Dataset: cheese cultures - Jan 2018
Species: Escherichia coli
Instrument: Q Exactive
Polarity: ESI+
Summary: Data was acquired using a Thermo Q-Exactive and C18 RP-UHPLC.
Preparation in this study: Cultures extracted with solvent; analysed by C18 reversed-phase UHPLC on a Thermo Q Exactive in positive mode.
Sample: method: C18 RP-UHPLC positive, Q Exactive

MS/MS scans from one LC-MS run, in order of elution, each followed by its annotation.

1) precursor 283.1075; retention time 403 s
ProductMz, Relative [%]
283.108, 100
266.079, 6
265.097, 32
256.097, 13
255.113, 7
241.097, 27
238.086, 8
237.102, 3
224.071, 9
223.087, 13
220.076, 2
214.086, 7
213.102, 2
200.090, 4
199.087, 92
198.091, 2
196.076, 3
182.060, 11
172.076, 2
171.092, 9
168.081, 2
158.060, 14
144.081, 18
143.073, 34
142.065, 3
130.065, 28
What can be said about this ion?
C16H15N2O3+; most likely C16H14N2O3 as [M+H]+. No structure assigned. Estimated probability 0.98.
Fragment ions: 130.065 C9H8N+ | 143.073 C10H9N+• | 144.081 C10H10N+ | 158.060 C10H8NO+ | 171.092 C11H11N2+ | 182.060 C12H8NO+ | 199.087 C12H11N2O+ (C4H4O2 lost) | 214.086 C13H12NO2+ (C3H3NO lost) | 223.087 C14H11N2O+ (C2H4O2 lost) | 224.071 C14H10NO2+ (C2H5NO lost) | 238.086 C15H12NO2+ (CH3NO lost) | 241.097 C14H13N2O2+ (C2H2O lost) | 255.113 C15H15N2O2+ (CO lost) | 256.097 C15H14NO3+ (HCN lost) | 265.097 C16H13N2O2+ (H2O lost) | 283.108 C16H15N2O3+ (precursor)
Possible structures for C16H14N2O3 [M+H]+ (probability): CC(O)=C1C(=O)C2Cc3c([nH]c4ccccc34)CN2C1=O, p=0.16 | something else, p=0.84

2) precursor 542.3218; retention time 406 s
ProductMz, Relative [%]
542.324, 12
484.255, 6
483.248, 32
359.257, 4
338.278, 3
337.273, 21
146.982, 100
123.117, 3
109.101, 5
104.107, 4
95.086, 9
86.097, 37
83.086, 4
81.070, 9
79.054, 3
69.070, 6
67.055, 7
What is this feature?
C26H50NNaO7P+; most likely C26H50NO7P as [M+Na]+. No structure assigned. Class: Glycerophospholipids. Estimated probability 0.97.
Fragment ions: 67.055 C5H7+ | 69.070 C5H9+ | 81.070 C6H9+ | 86.097 C5H12N+ | 95.086 C7H11+ | 104.107 C5H14NO+ | 109.101 C8H13+ | 146.982 C2H5NaO4P+ | 337.273 C21H37O3+ | 483.248 C23H41NaO7P+ (C3H9N lost) | 542.324 C26H50NNaO7P+ (precursor)

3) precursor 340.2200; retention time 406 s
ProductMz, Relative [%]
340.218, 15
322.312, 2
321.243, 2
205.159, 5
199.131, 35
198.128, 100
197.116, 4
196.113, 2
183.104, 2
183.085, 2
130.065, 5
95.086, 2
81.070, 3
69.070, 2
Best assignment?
Unknown.
